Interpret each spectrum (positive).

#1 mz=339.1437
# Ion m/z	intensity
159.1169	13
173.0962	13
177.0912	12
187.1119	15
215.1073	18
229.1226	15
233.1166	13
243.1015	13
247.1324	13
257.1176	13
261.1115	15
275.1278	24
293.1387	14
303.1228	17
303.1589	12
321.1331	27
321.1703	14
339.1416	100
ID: No annotation. Retention 311 s.

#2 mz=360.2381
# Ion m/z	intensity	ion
83.0857	14	C6H11+
107.0855	16	C8H11+
135.0804	14	C9H11O+
146.0813	14
159.1171	13	C12H15+
161.1326	21	C12H17+
187.1115	17	C13H15O+
205.1225	41
207.1379	43
233.1173	46
243.1748	16	C17H23O+
251.1280	47
261.1849	22	C17H25O2+ loss of CH9NO4
271.1691	33	C18H23O2+ loss of H11NO4
279.1223	14
289.1796	20	C18H25O3+ loss of H9NO3
307.1902	100	C18H27O4+ loss of 2 H2O + NH3
325.1281	18
ID: C18H34NO6+; most likely C18H30O6 as [M+NH4]+. No structure assigned. Retention 319 s.

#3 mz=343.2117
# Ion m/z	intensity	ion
107.0855	50	C8H11+
139.0755	64	C8H11O2+
149.0963	66	C10H13O+
159.1171	45	C12H15+
179.1066	100	C11H15O2+
187.1115	47	C13H15O+
195.1376	49	C12H19O2+
205.1221	73
217.1590	84	C15H21O+
233.1172	53
235.1689	45	C15H23O2+
245.1538	73	C16H21O2+ loss of C2H10O4
251.1271	44
263.1640	75	C16H23O3+ loss of C2H8O3
271.1697	42	C18H23O2+ loss of H8O4
289.1795	78	C18H25O3+ loss of 3 H2O
307.1905	56	C18H27O4+ loss of 2 H2O
325.2015	47	C18H29O5+ loss of H2O
ID: Ion formula C18H31O6+; adduct and structure open. Retention 328 s.

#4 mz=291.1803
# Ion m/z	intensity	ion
83.0493	6	C5H7O+
101.0598	44	C5H9O2+
111.0441	50	C6H7O2+
129.0546	80	C6H9O3+
147.0652	100	C6H11O4+
201.1117	5	C10H17O4+ loss of C4H10O2
ID: C14H27O6+; most likely C14H26O6 as [M+H]+. No structure assigned. Class: Fatty Acyls. Retention 331 s.

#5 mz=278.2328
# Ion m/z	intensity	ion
86.0602	6	C4H8NO+
88.0758	11	C4H10NO+
112.0757	2	C6H10NO+
114.0914	2	C6H12NO+
130.0863	7	C6H12NO2+
160.1333	4	C8H18NO2+
186.1489	4
188.1644	1	C10H22NO2+ loss of C4H10O2
204.1595	16	C10H22NO3+ loss of C4H10O
260.2222	3	C14H30NO3+ loss of H2O
278.2327	100	C14H32NO4+ precursor
ID: C14H32NO4+; most likely C14H31NO4 as [M+H]+. No structure assigned. Retention 339 s.
Possible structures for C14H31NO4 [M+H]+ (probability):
- 1-butoxy-3-[(3-butoxy-2-hydroxypropyl)amino]propan-2-ol, CCCCOCC(O)CNCC(O)COCCCC (44%)
- not listed (56%)

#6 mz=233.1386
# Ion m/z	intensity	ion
83.0493	12	C5H7O+
97.0648	10	C6H9O+
101.0598	8	C5H9O2+
111.0441	85	C6H7O2+
115.0754	75	C6H11O2+
129.0546	48	C6H9O3+
143.0703	73	C7H11O3+ loss of C4H10O2
147.0652	5	C6H11O4+ loss of C5H10O
161.0809	100	C7H13O4+ loss of C4H8O
170.0396	5
199.9961	6
201.0038	11
218.0068	18
ID: C11H21O5+; most likely C11H20O5 as [M+H]+. No structure assigned. Retention 342 s.
Possible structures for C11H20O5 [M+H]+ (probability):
- 6-O-(4-hydroxybutyl) 1-O-methyl hexanedioate, COC(=O)CCCCC(=O)OCCCCO (26%)
- 7-(4-hydroxybutoxy)-7-oxoheptanoic acid, O=C(O)CCCCCC(=O)OCCCCO (16%)
- neopentyl glycol adipate, CC(C)(CO)COC(=O)CCCCC(=O)O (3%)
- not listed (55%)

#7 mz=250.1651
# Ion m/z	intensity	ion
97.0648	4	C6H9O+
111.0441	35	C6H7O2+
115.0754	24	C6H11O2+
129.0546	15	C6H9O3+
143.0704	59
161.0810	100	C7H13O4+ loss of C4H11NO
ID: C11H24NO5+; most likely C11H20O5 as [M+NH4]+. No structure assigned. Retention 342 s.
Possible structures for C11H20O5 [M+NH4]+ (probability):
- 7-(4-hydroxybutoxy)-7-oxoheptanoic acid, O=C(O)CCCCCC(=O)OCCCCO (11%)
- 6-O-(4-hydroxybutyl) 1-O-methyl hexanedioate, COC(=O)CCCCC(=O)OCCCCO (8%)
- not listed (81%)

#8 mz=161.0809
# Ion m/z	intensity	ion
83.0493	22	C5H7O+ loss of C2H6O3
97.0648	12	C6H9O+ loss of CH2O2 + H2O
101.0598	11	C5H9O2+ loss of C2H4O2
105.0701	6
111.0441	74	C6H7O2+ loss of CH6O2
115.0754	100	C6H11O2+ loss of CH2O2
119.0855	4
129.0546	48	C6H9O3+ loss of CH4O
133.0650	6
133.1011	5
143.0704	14	C7H11O3+ loss of H2O
161.0809	13	C7H13O4+ precursor
ID: Ion formula C7H13O4+; adduct and structure open. May be an in-source fragment. May be an in-source fragment of scan 6. Retention 342 s.

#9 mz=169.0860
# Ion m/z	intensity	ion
79.0545	12	C6H7+ loss of C3H6O3
81.0701	66	C6H9+ loss of C3H4O3
85.0649	6	C5H9O+ loss of C4H4O2
91.0543	14	C7H7+ loss of C2H6O3
93.0700	16	C7H9+ loss of C2H4O3
95.0492	6	C6H7O+ loss of C3H6O2
95.0856	11	C7H11+ loss of C2H2O3
107.0856	5	C8H11+ loss of CH2O3
109.0648	100	C7H9O+ loss of C2H4O2
109.1012	28
111.0442	6	C6H7O2+ loss of C3H6O
119.0855	10
123.0804	17	C8H11O+ loss of CH2O2
123.1167	11
137.0961	19
141.0910	21	C8H13O2+ loss of CO
151.1119	8
169.0863	18	C9H13O3+ precursor
ID: Ion formula C9H13O3+; adduct and structure open. Retention 347 s.

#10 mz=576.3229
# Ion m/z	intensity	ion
87.0441	4	C4H7O2+
89.0597	18	C4H9O2+
117.0546	100	C5H9O3+
133.0859	10	C6H13O3+
161.0810	10	C7H13O4+
240.1570	7
ID: C24H50NO14+; most likely C24H46O14 as [M+NH4]+. No structure assigned. Class: Carboxylic acids and derivatives. Retention 348 s.
Possible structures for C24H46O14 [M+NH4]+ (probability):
- O=C(O)CCOCCOCCOCCOCCOCCOCCOCCOCCOCCOCCC(=O)O (24%)
- COC(=O)COCCOCCOCCOCCOCCOCCOCCOCCOCCOCC(=O)OC (22%)
- not listed (54%)

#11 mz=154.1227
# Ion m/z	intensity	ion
91.0545	2	C7H7+ loss of C2H9NO
93.0701	3	C7H9+ loss of C2H7NO
94.0653	1	C6H8N+ loss of C3H8O
94.0731	1
95.0491	2	C6H7O+ loss of C3H9N
95.0856	14	C7H11+ loss of C2H5NO
98.0599	1	C5H8NO+ loss of C4H8
109.0649	2	C7H9O+ loss of C2H7N
109.1013	13	C8H13+ loss of CH3NO
110.0602	1	C6H8NO+ loss of C3H8
111.0679	4
112.0759	8	C6H10NO+ loss of C3H6
112.1120	2	C7H14N+ loss of C2H2O
119.0855	4	C9H11+ loss of H2O + NH3
136.0756	1
136.1120	6	C9H14N+ loss of H2O
137.0963	10	C9H13O+ loss of NH3
154.1227	100	C9H16NO+ precursor
ID: Ion formula C9H16NO+; adduct and structure open. Retention 351 s.

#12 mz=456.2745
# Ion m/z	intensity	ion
83.0493	19	C5H7O+
84.0527	6
89.0420	4
99.0443	3	C5H7O2+
109.0648	4	C7H9O+
137.0598	8	C8H9O2+
139.0305	4
218.9574	6
219.9607	5
220.9551	5
245.0842	5	C17H11NO+•
258.1856	16	C17H24NO+
274.1804	7	C17H24NO2+
402.2428	4	C27H32NO2+ loss of 3 H2O
420.2533	11	C27H34NO3+ loss of 2 H2O
421.1940	4
438.2642	46	C27H36NO4+ loss of H2O
456.2737	100	C27H38NO5+ precursor
ID: Ion formula probably C27H38NO5+. Retention 359 s.

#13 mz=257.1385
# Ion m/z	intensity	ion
83.0857	17	C6H11+
85.0286	32
95.0856	7	C7H11+
109.0286	8
119.0856	59	C9H11+
123.0441	11	C7H7O2+
133.1012	27	C10H13+
137.0962	10
151.0391	32
151.1118	43	C10H15O+
161.0963	19
169.0497	24	C8H9O4+ loss of C5H12O
179.1068	100	C11H15O2+ loss of C2H6O3
183.0654	14	C9H11O4+ loss of C4H10O
197.1172	59	C11H17O3+ loss of C2H4O2
211.1327	13
225.1123	63	C12H17O4+ loss of CH4O
242.1053	7
ID: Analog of Methyl jasmonate (CCC=CCC1C(=O)CCC1CC(=O)OC); mass difference +31.9898, +O2. Formula C13H20O5, [M+H]+. The formula is firmer than the structure. Retention 368 s.

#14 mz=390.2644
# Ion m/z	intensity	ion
82.0653	17	C5H8N+
91.0543	2	C7H7+
93.0700	3	C7H9+
95.0856	2	C7H11+
96.0809	2	C6H10N+
97.0645	2	C6H9O+
105.0702	2	C8H9+
107.0858	3	C8H11+
112.0756	2	C6H10NO+
119.0856	2	C9H11+
133.1015	2	C10H13+
136.0754	2	C8H10NO+
145.1015	2	C11H13+
147.1172	2	C11H15+
154.0863	10	C8H12NO2+
262.1806	5	C16H24NO2+
372.2539	3	C23H34NO3+ loss of H2O
390.2629	100	C23H36NO4+ precursor
ID: Ion formula C23H36NO4+; adduct and structure open. Retention 371 s.

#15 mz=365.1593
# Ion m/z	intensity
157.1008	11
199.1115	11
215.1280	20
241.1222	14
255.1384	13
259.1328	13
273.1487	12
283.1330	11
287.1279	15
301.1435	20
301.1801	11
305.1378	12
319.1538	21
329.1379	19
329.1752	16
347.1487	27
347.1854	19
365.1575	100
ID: Unassigned. Retention 373 s.

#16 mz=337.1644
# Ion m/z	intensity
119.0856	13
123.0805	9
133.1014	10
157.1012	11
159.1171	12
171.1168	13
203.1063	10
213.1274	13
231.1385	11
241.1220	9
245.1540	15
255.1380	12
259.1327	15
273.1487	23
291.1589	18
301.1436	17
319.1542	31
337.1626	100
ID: No annotation. Retention 374 s.

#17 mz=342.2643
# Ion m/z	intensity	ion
81.0701	10	C6H9+
84.0809	5	C5H10N+
95.0856	3	C7H11+
97.0649	2	C6H9O+
113.0961	3	C7H13O+
123.1168	24	C9H15+
140.1434	15	C9H18N+
154.1227	4	C9H16NO+
155.1068	12	C9H15O2+
155.1260	2
171.1495	2
172.1534	2
261.1492	4
279.1598	2
289.1441	3
307.1548	6
325.1635	4
342.2651	100	C19H36NO4+ precursor
ID: Ion formula C19H36NO4+; adduct and structure open. Class: Fatty Acyls. Retention 379 s.

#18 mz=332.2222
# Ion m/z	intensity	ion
81.0700	3	C6H9+
82.0653	4	C5H8N+
94.0652	10	C6H8N+
107.0855	4	C8H11+
109.0649	4	C7H9O+
112.0758	43	C6H10NO+
121.1010	4	C9H13+
123.0804	3	C8H11O+
133.1015	3	C10H13+
138.0916	3	C8H12NO+
147.1168	3	C11H15+
159.1170	3	C12H15+
175.1116	3	C12H15O+
204.1392	5	C13H18NO+
205.1466	4	C13H19NO+•
288.2322	41	C19H30NO+ loss of CO2
314.2120	5	C20H28NO2+ loss of H2O
332.2223	100	C20H30NO3+ precursor
ID: Ion formula C20H30NO3+; adduct and structure open. Retention 382 s.

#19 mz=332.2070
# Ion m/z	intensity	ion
89.0598	53	C4H9O2+
93.0700	16	C7H9+
112.0757	5
121.0648	100	C8H9O+
133.0860	34	C6H13O3+
147.0806	7	C10H11O+
165.0911	43	C10H13O2+
177.1122	5	C8H17O4+
209.1173	15
315.1805	30	C16H27O6+ loss of NH3
ID: Ion formula C16H30NO6+; adduct and structure open. Class: Phenol ethers. Retention 385 s.

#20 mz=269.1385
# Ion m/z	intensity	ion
93.0699	16	C7H9+
111.0441	70	C6H7O2+
121.1012	21	C9H13+
123.1168	27	C9H15+
135.0805	30	C9H11O+
135.1168	38	C10H15+
149.0961	16	C10H13O+
163.0754	25	C10H11O2+
173.0961	19	C12H13O+ loss of C2H8O4
177.0910	20	C11H13O2+ loss of C3H8O3
181.1223	29	C11H17O2+ loss of C3H4O3
191.1067	29	C12H15O2+ loss of C2H6O3
195.1015	100	C11H15O3+ loss of C3H6O2
197.0807	24	C10H13O4+ loss of C4H8O
209.1172	57	C12H17O3+ loss of C2H4O2
237.1121	24	C13H17O4+ loss of CH4O
251.1642	18
269.1363	35	C14H21O5+ precursor
ID: Ion formula C14H21O5+; adduct and structure open. Retention 387 s.

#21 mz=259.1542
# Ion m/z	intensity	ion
81.0700	20	C6H9+
93.0699	26	C7H9+
97.1013	54	C7H13+
107.0855	33	C8H11+
113.0597	21	C6H9O2+
121.1014	21	C9H13+
125.0961	100	C8H13O+
135.0803	31	C9H11O+
153.0909	26	C9H13O2+
157.1017	32	C12H13+
171.1170	30
185.1326	26
189.1118	44	C9H17O4+ loss of C4H6O
195.1382	20	C12H19O2+ loss of CH2O2 + H2O
203.1276	45	C10H19O4+ loss of C3H4O
213.1271	22
224.1356	24
242.1478	24
ID: Ion formula C13H23O5+; adduct and structure open. Retention 388 s.

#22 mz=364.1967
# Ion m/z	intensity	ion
81.0700	6	C6H9+
83.0493	5	C5H7O+
97.0648	10	C6H9O+
101.0597	21	C5H9O2+
109.0648	7	C7H9O+
111.0441	34	C6H7O2+
129.0547	48	C6H9O3+
147.0652	46	C6H11O4+
183.1016	13	C10H15O3+
201.1121	100	C10H17O4+
283.1689	6
301.1430	11
311.1601	5
329.1323	9
329.1765	13
346.1701	10
347.1475	18
347.1869	11
ID: C16H30NO8+; most likely C16H26O8 as [M+NH4]+. No structure assigned. Class: Carboxylic acids and derivatives. Retention 397 s.
Possible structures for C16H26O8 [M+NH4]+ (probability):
- 6-[4-(5-carboxypentanoyloxy)butoxy]-6-oxohexanoic acid, O=C(O)CCCCC(=O)OCCCCOC(=O)CCCCC(=O)O (37%)
- 6-[3-(5-carboxypentanoyloxy)butoxy]-6-oxohexanoic acid, CC(CCOC(=O)CCCCC(=O)O)OC(=O)CCCCC(=O)O (10%)
- not listed (53%)

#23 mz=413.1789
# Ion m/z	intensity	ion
83.0493	2	C5H7O+
101.0596	3	C5H9O2+
110.0962	2
111.0441	8	C6H7O2+
123.0419	2	C5H8NaO2+
129.0546	3	C6H9O3+
169.0475	3	C6H10NaO4+
187.0966	10	C9H15O4+
209.0788	5	C9H14NaO4+
227.0892	31	C9H16NaO5+
245.1382	4	C12H21O5+
258.1845	4
259.1887	7
267.1203	14	C12H20NaO5+
271.1892	3
378.1631	2
395.2771	3
413.1793	100	C18H30NaO9+ precursor
ID: C18H30NaO9+; most likely C18H30O9 as [M+Na]+. No structure assigned. Retention 404 s.

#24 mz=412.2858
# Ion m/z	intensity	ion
89.0599	8
110.0967	8	C7H12N+
183.1379	23	C11H19O2+
258.1859	33	C17H24NO+
270.1858	16	C18H24NO+
285.1494	9	C18H21O3+
299.1290	8
317.1392	11
331.1551	12
331.1916	9
349.1664	10
359.1488	11
359.1846	9
377.1564	21
377.1980	12
377.2545	8
395.1657	12
412.2867	100	C26H38NO3+ precursor
ID: Ion formula C26H38NO3+; adduct and structure open. Retention 406 s.

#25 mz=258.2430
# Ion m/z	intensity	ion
100.1121	26	C6H14N+
142.1591	100	C9H20N+
258.2430	75	C15H32NO2+ precursor
ID: C15H32NO2+; most likely C15H31NO2 as [M+H]+. No structure assigned. Retention 411 s.

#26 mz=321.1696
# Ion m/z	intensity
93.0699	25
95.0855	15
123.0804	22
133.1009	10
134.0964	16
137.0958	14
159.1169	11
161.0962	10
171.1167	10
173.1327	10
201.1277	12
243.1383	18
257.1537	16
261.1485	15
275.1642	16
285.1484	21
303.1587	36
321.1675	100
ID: No annotation. Retention 413 s.

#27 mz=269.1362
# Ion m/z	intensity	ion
107.0857	5	C8H11+
131.0857	4	C10H11+
135.0804	12	C9H11O+
145.1015	4	C11H13+
149.0962	6	C10H13O+
159.0806	4	C11H11O+
163.0755	8	C10H11O2+
173.0963	4	C12H13O+ loss of H9NaO4
177.0912	7	C11H13O2+ loss of CH9NaO3
191.1070	6	C12H15O2+ loss of H7NaO3
195.1015	29	C11H15O3+ loss of CH7NaO2
205.0861	4
205.1214	3
209.1171	8	C12H17O3+ loss of H5NaO2
219.1018	4
237.1123	16
251.1268	4
269.1361	100	C12H22NaO5+ precursor
ID: Ion formula C12H22NaO5+; adduct and structure open. This ion alone may not settle the call. Retention 414 s.

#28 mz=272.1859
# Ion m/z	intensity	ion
86.0602	11	C4H8NO+
88.0758	76	C4H10NO+
97.1010	5	C7H13+
107.0856	14	C8H11+
111.0441	19	C6H7O2+
121.1011	5	C9H13+
125.0962	11	C8H13O+
135.0804	9	C9H11O+
153.0911	14	C9H13O2+
159.1171	4	C12H15+
212.1647	12	C12H22NO2+ loss of C2H4O2
219.1379	5	C14H19O2+ loss of 2 H2O + NH3
237.1489	6	C14H21O3+ loss of H2O + NH3
240.1596	100	C13H22NO3+ loss of CH4O
272.1859	28	C14H26NO4+ precursor
ID: Ion formula C14H26NO4+; adduct and structure open. Class: Fatty Acyls. Retention 419 s.

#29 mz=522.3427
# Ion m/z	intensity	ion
81.0700	5	C6H9+
93.0700	9	C7H9+
95.0493	4	C6H7O+
95.0859	4	C7H11+
97.0648	5	C6H9O+
107.0856	5	C8H11+
109.0647	6	C7H9O+
110.0965	48	C7H12N+
123.0806	7	C8H11O+
135.0797	4	C9H11O+
149.0968	3	C10H13O+
221.1177	3	C13H17O3+
416.3182	7
434.3266	13	C26H44NO4+ loss of C3H4O3
486.3217	5	C29H44NO5+ loss of 2 H2O
487.1910	5
504.3324	19	C29H46NO6+ loss of H2O
522.3438	100	C29H48NO7+ precursor
ID: Ion formula C29H48NO7+; adduct and structure open. Retention 420 s.

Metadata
Source given for the study: environmental samples
Instrument: Q Exactive
Preparation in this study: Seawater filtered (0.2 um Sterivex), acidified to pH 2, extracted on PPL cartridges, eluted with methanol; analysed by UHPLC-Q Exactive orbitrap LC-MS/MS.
Run details: extract: PPL solid-phase extraction, methanol eluate; setting: dark incubation experiment; material: seawater dissolved organic matter extract
Dataset: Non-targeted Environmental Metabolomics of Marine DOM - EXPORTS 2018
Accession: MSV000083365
